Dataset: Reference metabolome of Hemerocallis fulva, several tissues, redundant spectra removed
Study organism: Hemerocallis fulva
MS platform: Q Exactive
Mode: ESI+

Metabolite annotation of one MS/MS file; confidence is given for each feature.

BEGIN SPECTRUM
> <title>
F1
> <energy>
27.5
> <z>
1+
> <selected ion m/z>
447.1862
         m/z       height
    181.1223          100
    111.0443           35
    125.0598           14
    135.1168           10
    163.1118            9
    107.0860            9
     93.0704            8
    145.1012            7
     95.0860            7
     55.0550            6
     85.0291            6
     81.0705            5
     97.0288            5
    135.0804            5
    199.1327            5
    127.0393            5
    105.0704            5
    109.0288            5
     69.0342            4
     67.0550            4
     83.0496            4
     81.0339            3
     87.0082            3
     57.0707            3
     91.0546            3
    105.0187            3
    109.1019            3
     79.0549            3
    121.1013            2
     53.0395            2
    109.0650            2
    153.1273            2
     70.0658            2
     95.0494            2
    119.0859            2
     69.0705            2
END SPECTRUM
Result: Fragments: 181.1223 C11H17O2+, 125.0598 C7H9O2+, 111.0443 C6H7O2+. Ion C20H31O11+, likely [M+H]+ of C20H30O11; structure open. (p = 0.99)

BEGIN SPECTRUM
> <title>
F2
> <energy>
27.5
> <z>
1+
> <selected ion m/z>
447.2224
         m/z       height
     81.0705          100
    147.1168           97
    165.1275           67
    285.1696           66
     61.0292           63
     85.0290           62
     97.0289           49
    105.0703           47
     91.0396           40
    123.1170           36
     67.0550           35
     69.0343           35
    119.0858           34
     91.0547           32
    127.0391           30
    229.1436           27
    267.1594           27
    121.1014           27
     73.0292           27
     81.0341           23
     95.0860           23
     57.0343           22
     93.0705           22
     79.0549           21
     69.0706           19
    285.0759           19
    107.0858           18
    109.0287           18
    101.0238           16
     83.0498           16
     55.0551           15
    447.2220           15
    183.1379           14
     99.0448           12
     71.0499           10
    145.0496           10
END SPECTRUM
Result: Peaks explained: 285.1696 C15H25O5+, 165.1275 C11H17O+, 147.1168 C11H15+, 81.0705 C6H9+. Composition C21H35O10+; not identified further. (p = 0.99)

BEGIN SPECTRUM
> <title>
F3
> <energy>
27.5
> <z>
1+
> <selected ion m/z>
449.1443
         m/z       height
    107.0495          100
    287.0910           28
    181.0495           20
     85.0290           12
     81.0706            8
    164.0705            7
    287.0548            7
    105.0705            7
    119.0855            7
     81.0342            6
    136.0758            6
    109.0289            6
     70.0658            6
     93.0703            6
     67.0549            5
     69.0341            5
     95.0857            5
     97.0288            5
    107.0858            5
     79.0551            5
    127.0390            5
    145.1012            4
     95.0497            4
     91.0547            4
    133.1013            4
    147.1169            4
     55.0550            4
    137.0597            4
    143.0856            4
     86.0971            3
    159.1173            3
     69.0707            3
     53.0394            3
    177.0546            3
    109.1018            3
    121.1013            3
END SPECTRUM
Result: Ion C22H25O10+, likely [M+H]+ of C22H24O10; structure open. (p = 0.91)
